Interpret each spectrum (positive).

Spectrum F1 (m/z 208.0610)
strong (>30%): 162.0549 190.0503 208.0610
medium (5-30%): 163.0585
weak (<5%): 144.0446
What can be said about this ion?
Fragment formulas: 190.0503 C10H8NO3+, 162.0549 C9H8NO2+. C10H10NO4+; most likely C10H9NO4 as [M+H]+. No structure assigned. Confidence 0.98. Elutes at 127 s.
Possible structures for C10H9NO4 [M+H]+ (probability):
- 2-(6-hydroxy-2-oxo-1,3-dihydroindol-3-yl)acetic acid, O=C(O)CC1C(=O)Nc2cc(O)ccc21, p=8%
- 2-(7-hydroxy-2-oxo-1,3-dihydroindol-3-yl)acetic acid, O=C(O)CC1C(=O)Nc2c(O)cccc21, p=7%
- 2-(5-hydroxy-2-oxo-1,3-dihydroindol-3-yl)acetic acid, O=C(O)CC1C(=O)Nc2ccc(O)cc21 (in silico), p=5%
- none of these, p=80%

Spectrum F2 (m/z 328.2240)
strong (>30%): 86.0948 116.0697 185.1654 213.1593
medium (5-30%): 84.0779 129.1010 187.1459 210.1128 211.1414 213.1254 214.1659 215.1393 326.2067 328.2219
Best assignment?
C16H30N3O4+; most likely C16H29N3O4 as [M+H]+. No structure assigned. Confidence 0.95. Elutes at 128 s.
Possible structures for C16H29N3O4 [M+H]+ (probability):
- Val-Leu-Pro, CC(C)CC(NC(=O)C(N)C(C)C)C(=O)N1CCCC1C(=O)O, p=4%
- Leu-Val-Pro, CC(C)CC(N)C(=O)NC(C(=O)N1CCCC1C(=O)O)C(C)C, p=4%
- Val-Ile-Pro, CCC(C)C(NC(=O)C(N)C(C)C)C(=O)N1CCCC1C(=O)O, p=3%
- Ile-Val-Pro, CCC(C)C(N)C(=O)NC(C(=O)N1CCCC1C(=O)O)C(C)C, p=3%
- none of these, p=86%

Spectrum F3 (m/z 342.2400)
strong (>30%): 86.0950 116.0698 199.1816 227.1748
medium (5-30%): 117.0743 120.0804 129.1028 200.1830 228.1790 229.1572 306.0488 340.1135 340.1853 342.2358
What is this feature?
Peaks explained: 227.1748 C12H23N2O2+, 129.1028 C6H13N2O+, 120.0804 C8H10N+, 116.0698 C5H10NO2+. C17H32N3O4+; most likely C17H31N3O4 as [M+H]+. No structure assigned. Confidence 0.96. Elutes at 139 s.

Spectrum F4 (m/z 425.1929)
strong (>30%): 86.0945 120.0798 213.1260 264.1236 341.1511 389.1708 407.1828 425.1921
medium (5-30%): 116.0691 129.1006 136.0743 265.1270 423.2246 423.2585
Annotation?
C20H29N2O8+; most likely C20H28N2O8 as [M+H]+. No structure assigned. Confidence 0.90. Elutes at 141 s.
Possible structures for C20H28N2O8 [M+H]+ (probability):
- O=C(CNC(Cc1ccccc1)C(=O)N1CCCC1C(=O)O)C(O)C(O)C(O)CO (in silico), p=11%
- O=C(O)C1CCCN1C(=O)C(Cc1ccccc1)NCC1(O)OC(CO)C(O)C1O (in silico), p=4%
- none of these, p=85%

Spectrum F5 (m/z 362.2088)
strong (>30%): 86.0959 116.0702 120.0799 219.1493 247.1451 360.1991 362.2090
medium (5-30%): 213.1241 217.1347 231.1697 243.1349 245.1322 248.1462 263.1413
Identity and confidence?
Assigned ions: 120.0799 C8H10N+, 116.0702 C5H10NO2+. C19H28N3O4+; most likely C19H27N3O4 as [M+H]+. No structure assigned. Likely class: Carboxylic acids and derivatives. Confidence 0.95. Elutes at 146 s.
Possible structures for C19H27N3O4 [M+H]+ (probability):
- Phe-Val-Pro, CC(C)C(NC(=O)C(N)Cc1ccccc1)C(=O)N1CCCC1C(=O)O, p=11%
- Val-Phe-Pro, CC(C)C(N)C(=O)NC(Cc1ccccc1)C(=O)N1CCCC1C(=O)O, p=5%
- none of these, p=84%

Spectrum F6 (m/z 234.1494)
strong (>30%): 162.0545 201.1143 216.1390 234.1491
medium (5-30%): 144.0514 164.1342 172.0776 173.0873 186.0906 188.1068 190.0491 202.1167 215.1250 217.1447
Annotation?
Ion formula C14H20NO2+; adduct and structure open. Confidence 1.00. Elutes at 192 s.

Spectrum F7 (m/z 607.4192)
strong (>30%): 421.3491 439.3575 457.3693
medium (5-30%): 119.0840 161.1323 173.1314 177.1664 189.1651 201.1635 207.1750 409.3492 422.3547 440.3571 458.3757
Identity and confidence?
C35H59O8+; most likely C35H58O8 as [M+H]+. No structure assigned. Confidence 0.91. Elutes at 358 s.

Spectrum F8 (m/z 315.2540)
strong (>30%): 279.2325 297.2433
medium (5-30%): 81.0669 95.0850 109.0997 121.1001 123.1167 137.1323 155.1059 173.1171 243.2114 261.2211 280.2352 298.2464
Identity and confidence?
Main product ions: 297.2433 C18H33O3+, 279.2325 C18H31O2+, 261.2211 C18H29O+, 123.1167 C9H15+, 121.1001 C9H13+, 95.0850 C7H11+. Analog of FA 18:2;O; mass difference +18.0106, +H2O. That gives C18H35O4+. The formula is firmer than the structure. Elutes at 369 s.

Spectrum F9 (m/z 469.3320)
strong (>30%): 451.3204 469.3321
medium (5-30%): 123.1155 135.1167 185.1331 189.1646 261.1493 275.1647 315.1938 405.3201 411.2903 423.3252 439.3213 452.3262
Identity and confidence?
Ion formula C30H45O4+; adduct and structure open. Confidence 1.00. Elutes at 374 s.

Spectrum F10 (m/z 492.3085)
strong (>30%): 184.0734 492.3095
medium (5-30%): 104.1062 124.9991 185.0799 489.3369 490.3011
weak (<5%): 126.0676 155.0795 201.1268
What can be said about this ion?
Lipid: LPC 16:2 (C24H46NO7P, [M+H]+). Elutes at 383 s.

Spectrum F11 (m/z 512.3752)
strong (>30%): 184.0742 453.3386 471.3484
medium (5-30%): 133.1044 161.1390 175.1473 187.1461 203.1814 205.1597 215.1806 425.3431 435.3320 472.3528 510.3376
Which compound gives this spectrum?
Unknown. Elutes at 384 s.

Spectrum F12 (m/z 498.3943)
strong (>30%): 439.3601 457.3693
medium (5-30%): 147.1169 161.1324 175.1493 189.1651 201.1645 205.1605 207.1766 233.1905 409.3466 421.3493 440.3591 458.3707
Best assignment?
Ion formula C32H52NO3+; adduct and structure open. This ion alone may not settle the call. Confidence 0.94. Elutes at 391 s.

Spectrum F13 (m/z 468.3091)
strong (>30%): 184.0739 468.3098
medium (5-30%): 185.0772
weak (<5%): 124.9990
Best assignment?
Ion formula C22H47NO7P+; adduct and structure open. Likely class: Glycerophospholipids. Confidence 1.00. Elutes at 392 s.

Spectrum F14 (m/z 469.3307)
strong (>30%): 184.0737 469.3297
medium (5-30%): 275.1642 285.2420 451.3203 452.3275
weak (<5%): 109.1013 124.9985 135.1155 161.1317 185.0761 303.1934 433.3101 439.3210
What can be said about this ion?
Main product ions: 451.3203 C30H43O3+, 439.3210 C29H43O3+, 303.1934 C19H27O3+, 285.2420 C17H33O3+, 275.1642 C17H23O3+, 161.1317 C12H17+. Formula only (level 4): ion C30H45O4+; adduct uncertain. Elutes at 395 s.

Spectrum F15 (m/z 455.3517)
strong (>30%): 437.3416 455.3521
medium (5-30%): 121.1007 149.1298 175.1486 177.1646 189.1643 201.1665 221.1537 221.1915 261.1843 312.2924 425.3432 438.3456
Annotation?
Peaks explained: 437.3416 C30H45O2+, 261.1843 C17H25O2+, 221.1537 C14H21O2+, 189.1643 C14H21+, 175.1486 C13H19+, 121.1007 C9H13+. Ion formula C30H47O3+; adduct and structure open. Confidence 0.98. Elutes at 396 s.
Possible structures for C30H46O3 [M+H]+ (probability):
- Ganoderic Acid Y, CC(=CCCC(C)C1CCC2(C)C3=CCC4C(C)(CCC(O)C4(C)C)C3=CCC12C)C(=O)O, p=10%
- 3-Hydroxy-11-ursen-28,13-olide, CC1CCC23CCC4(C)C5(C)CCC6C(C)(C)C(O)CCC6(C)C5C=CC4(OC2=O)C3C1C, p=8%
- Ananosic acid A, CC(=CCCC(C)C1=C2C(C)CC3C(=CCC4C(C)(C)C(O)CCC34C)C2(C)CC1)C(=O)O, p=5%
- none of these, p=77%

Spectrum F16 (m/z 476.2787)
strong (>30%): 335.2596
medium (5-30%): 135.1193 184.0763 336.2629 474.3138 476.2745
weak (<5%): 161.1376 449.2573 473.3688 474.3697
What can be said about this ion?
Ion formula C23H43NO7P+; adduct and structure open. Likely class: Glycerophospholipids. Confidence 0.99. Elutes at 401 s.

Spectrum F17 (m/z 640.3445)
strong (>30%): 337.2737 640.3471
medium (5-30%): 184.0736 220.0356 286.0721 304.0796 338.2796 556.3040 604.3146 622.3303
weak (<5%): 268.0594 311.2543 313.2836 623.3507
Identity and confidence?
Main product ions: 556.3040 C28H47NO8P+, 337.2737 C21H37O3+, 286.0721 C15H12NO5+, 268.0594 C15H10NO4+, 220.0356 C7H11NO5P+, 184.0736 C5H15NO4P+. C29H55NO12P+; most likely C29H54NO12P as [M+H]+. No structure assigned. Confidence 0.94. Elutes at 414 s.
Possible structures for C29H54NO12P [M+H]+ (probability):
- CCCCCC=CCC=CCCCCCCCC(=O)OC(CO)COP(=O)(O)OCCNCC1(O)OCC(O)C(O)C1O, p=19%
- CCCCCC=CCC=CCCCCCCCC(=O)OCC(O)COP(=O)(O)OCCNCC1(O)OCC(O)C(O)C1O, p=18%
- none of these, p=63%

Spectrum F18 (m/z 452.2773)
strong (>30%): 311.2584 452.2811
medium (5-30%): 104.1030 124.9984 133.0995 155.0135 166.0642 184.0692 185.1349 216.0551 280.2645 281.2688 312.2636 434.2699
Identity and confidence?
Level 4: C21H43NO7P+. Elutes at 417 s.

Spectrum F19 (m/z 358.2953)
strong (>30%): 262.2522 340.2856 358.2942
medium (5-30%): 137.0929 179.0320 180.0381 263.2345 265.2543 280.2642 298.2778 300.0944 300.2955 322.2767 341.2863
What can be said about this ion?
Ion formula C20H40NO4+; adduct and structure open. Confidence 0.98. Elutes at 433 s.

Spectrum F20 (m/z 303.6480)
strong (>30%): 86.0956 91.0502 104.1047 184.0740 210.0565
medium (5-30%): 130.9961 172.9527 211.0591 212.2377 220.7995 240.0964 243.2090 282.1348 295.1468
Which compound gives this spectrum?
Unknown. Elutes at 441 s.

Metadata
Species: Mus musculus
Acquired on: maXis
Preparation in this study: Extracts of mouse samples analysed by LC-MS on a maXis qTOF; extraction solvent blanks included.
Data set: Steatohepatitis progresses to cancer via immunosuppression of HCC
